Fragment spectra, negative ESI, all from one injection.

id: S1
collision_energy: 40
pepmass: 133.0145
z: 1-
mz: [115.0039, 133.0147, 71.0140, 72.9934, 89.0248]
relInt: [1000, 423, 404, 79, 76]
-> Neutral formula C4H6O5 ([M-H]-); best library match Malic acid, SMILES O=C(O)CC(O)C(=O)O. Compound class: Organic acids and derivatives / Hydroxy acids and derivatives. tR 969 s.
Peaks: 133.0147 precursor; 115.0039 C4H3O4- (H2O lost); 89.0248 C3H5O3- (CO2 lost); 72.9934 C2HO3- (C2H4O2 lost); 71.0140 C3H3O2- (CH2O3 lost)

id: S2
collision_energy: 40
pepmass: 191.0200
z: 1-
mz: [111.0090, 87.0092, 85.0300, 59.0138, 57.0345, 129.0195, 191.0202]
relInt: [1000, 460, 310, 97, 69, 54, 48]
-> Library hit: Citric acid; C6H8O7; [M-H]-; O=C(O)CC(O)(CC(=O)O)C(=O)O. Compound class: Carboxylic acids and derivatives. tR 969 s.
Peaks: 191.0202 precursor; 129.0195 C5H5O4- (CH2O3 lost); 111.0090 C5H3O3- (CH4O4 lost); 87.0092 C3H3O3-; 85.0300 C4H5O2-; 59.0138 C2H3O2- acetate or sugar cross-ring ion; 57.0345 C3H5O-

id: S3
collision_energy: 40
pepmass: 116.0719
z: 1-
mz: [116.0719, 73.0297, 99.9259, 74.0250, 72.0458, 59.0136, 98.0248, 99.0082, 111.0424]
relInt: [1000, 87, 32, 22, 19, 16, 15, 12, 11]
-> Composition C5H10NO2-; not identified further. Likely class: Carboxylic acids and derivatives. tR 970 s.
Peaks: 116.0719 precursor; 74.0250 C2H4NO2- (C3H6 lost); 73.0297 C3H5O2- (C2H5N lost); 72.0458 C3H6NO- (C2H4O lost); 59.0136 C2H3O2- (C3H7N lost)

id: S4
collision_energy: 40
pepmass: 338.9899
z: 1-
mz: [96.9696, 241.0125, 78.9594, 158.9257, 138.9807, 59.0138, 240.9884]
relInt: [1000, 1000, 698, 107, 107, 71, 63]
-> Composition C6H13O12P2-; not identified further. Likely class: Organooxygen compounds. tR 970 s.
Peaks: 241.0125 C6H10O8P- (H3PO4 lost); 240.9884 C2H11O9P2- (C4H2O3 lost); 138.9807 C2H4O5P-; 96.9696 H2O4P-; 78.9594 O3P-; 59.0138 C2H3O2-

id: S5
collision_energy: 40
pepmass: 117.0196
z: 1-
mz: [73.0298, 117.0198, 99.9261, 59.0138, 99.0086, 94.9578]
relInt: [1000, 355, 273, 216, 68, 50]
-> Composition C4H5O4-; not identified further. tR 974 s.
Peaks: 117.0198 precursor; 99.0086 C4H3O3- (H2O lost); 73.0298 C3H5O2- (CO2 lost); 59.0138 C2H3O2- (C2H2O2 lost)

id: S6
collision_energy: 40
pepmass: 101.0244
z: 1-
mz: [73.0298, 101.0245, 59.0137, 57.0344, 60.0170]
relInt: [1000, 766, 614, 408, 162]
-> Composition C4H5O3-; not identified further. tR 976 s.
Peaks: 101.0245 precursor; 73.0298 C3H5O2- (CO lost); 59.0137 C2H3O2- (C2H2O lost); 57.0344 C3H5O- (CO2 lost)

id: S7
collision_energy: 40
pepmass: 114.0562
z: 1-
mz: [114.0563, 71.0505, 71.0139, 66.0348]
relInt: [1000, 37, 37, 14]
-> Likely formula C5H9NO2 ([M-H]-, ion C5H8NO2-). tR 977 s.
Peaks: 114.0563 precursor; 71.0505 C4H7O- (HNCO lost); 71.0139 C3H3O2- (C2H5N lost); 66.0348 C4H4N- (CH4O2 lost)
Ranked candidates for C5H9NO2 [M-H]-: 0.10 3-aminocyclobutane-1-carboxylic acid, NC1CC(C(=O)O)C1; 0.05 4-methylazetidine-2-carboxylic acid, CC1CC(C(=O)O)N1; 0.85 something else

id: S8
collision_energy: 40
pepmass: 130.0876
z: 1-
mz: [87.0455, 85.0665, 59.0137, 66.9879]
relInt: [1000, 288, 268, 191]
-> Composition C6H12NO2-; not identified further. tR 979 s.
Peaks: 87.0455 C4H7O2- (C2H5N lost); 85.0665 C5H9O- (CH3NO lost); 59.0137 C2H3O2- (C4H9N lost)

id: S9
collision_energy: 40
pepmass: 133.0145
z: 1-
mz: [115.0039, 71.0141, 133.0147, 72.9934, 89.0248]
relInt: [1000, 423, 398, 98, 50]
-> Composition C4H5O5-; not identified further. Likely class: Hydroxy acids and derivatives. tR 981 s.
Peaks: 133.0147 precursor; 115.0039 C4H3O4- (H2O lost); 89.0248 C3H5O3- (CO2 lost); 72.9934 C2HO3- (C2H4O2 lost); 71.0141 C3H3O2- (CH2O3 lost)

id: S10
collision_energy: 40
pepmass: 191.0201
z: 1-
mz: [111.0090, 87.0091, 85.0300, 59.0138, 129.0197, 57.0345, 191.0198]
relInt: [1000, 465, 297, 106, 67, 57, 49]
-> Neutral formula C6H8O7 ([M-H]-); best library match Citric acid, SMILES O=C(O)CC(O)(CC(=O)O)C(=O)O. Class: Organic acids and derivatives / Carboxylic acids and derivatives. tR 981 s.
Peaks: 191.0198 precursor; 129.0197 C5H5O4- (CH2O3 lost); 111.0090 C5H3O3- (CH4O4 lost); 87.0091 C3H3O3-; 85.0300 C4H5O2-; 59.0138 C2H3O2- acetate or sugar cross-ring ion; 57.0345 C3H5O-

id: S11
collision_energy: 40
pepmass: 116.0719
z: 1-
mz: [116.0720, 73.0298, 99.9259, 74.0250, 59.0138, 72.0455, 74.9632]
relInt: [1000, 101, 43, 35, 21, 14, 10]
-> Composition C5H10NO2-; not identified further. Likely class: Carboxylic acids and derivatives. tR 982 s.
Peaks: 116.0720 precursor; 74.0250 C2H4NO2- (C3H6 lost); 73.0298 C3H5O2- (C2H5N lost); 72.0455 C3H6NO- (C2H4O lost); 59.0138 C2H3O2- (C3H7N lost)

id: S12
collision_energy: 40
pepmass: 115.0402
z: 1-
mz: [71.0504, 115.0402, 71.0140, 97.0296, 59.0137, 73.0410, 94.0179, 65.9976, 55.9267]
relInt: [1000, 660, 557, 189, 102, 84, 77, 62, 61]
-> Composition C5H7O3-; not identified further. tR 984 s.
Peaks: 115.0402 precursor; 97.0296 C5H5O2- (H2O lost); 71.0504 C4H7O- (CO2 lost); 71.0140 C3H3O2- (C2H4O lost); 59.0137 C2H3O2- (C3H4O lost)

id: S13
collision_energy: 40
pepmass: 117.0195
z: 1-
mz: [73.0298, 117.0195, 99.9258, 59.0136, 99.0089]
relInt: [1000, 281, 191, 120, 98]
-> Composition C4H5O4-; not identified further. tR 986 s.
Peaks: 117.0195 precursor; 99.0089 C4H3O3- (H2O lost); 73.0298 C3H5O2- (CO2 lost); 59.0136 C2H3O2- (C2H2O2 lost)

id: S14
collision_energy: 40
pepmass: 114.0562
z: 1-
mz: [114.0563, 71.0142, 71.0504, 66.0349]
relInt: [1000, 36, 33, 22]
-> Likely formula C5H9NO2 ([M-H]-, ion C5H8NO2-). tR 989 s.
Peaks: 114.0563 precursor; 71.0504 C4H7O- (HNCO lost); 71.0142 C3H3O2- (C2H5N lost); 66.0349 C4H4N- (CH4O2 lost)
Ranked candidates for C5H9NO2 [M-H]-: 0.10 3-aminocyclobutane-1-carboxylic acid, NC1CC(C(=O)O)C1; 0.05 4-methylazetidine-2-carboxylic acid, CC1CC(C(=O)O)N1; 0.85 something else

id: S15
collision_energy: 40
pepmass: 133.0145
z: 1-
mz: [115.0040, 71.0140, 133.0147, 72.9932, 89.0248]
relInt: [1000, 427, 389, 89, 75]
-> Putatively Malic acid (C4H6O5, [M-H]-): O=C(O)CC(O)C(=O)O. Class: Organic acids and derivatives / Hydroxy acids and derivatives. tR 993 s.
Peaks: 133.0147 precursor; 115.0040 C4H3O4- (H2O lost); 89.0248 C3H5O3- (CO2 lost); 72.9932 C2HO3- (C2H4O2 lost); 71.0140 C3H3O2- (CH2O3 lost)

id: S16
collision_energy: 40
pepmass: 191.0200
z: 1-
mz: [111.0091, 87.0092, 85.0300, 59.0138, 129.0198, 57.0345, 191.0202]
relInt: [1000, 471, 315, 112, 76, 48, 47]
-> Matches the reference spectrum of Citric acid. Formula C6H8O7, ion [M-H]-, structure O=C(O)CC(O)(CC(=O)O)C(=O)O. (Carboxylic acids and derivatives). tR 993 s.
Peaks: 191.0202 precursor; 129.0198 C5H5O4- (CH2O3 lost); 111.0091 C5H3O3- (CH4O4 lost); 87.0092 C3H3O3-; 85.0300 C4H5O2-; 59.0138 C2H3O2- acetate or sugar cross-ring ion; 57.0345 C3H5O-

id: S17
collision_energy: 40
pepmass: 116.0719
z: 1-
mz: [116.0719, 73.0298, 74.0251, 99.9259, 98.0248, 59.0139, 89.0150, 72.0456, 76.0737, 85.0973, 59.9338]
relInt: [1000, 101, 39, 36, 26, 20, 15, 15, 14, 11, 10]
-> Composition C5H10NO2-; not identified further. Likely class: Carboxylic acids and derivatives. tR 994 s.
Peaks: 116.0719 precursor; 74.0251 C2H4NO2- (C3H6 lost); 73.0298 C3H5O2- (C2H5N lost); 72.0456 C3H6NO- (C2H4O lost); 59.0139 C2H3O2- (C3H7N lost)

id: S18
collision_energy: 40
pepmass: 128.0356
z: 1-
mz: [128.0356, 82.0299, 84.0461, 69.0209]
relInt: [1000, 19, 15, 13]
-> Composition C5H6NO3-; not identified further. tR 995 s.
Peaks: 128.0356 precursor; 84.0461 C4H6NO- (CO2 lost); 82.0299 C4H4NO- (CH2O2 lost)

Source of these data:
Organism or sample type: Mus musculus
MS platform: Thermo Q Exactive Plus Orbitrap
Preparation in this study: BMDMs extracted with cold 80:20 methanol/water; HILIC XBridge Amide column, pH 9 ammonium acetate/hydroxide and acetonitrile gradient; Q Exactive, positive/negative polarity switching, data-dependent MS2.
Dose: 20 ng/mL
Material: bone marrow-derived macrophages
Genotype: wild type
Treatment: IL-4
Time: 16 hours
Title: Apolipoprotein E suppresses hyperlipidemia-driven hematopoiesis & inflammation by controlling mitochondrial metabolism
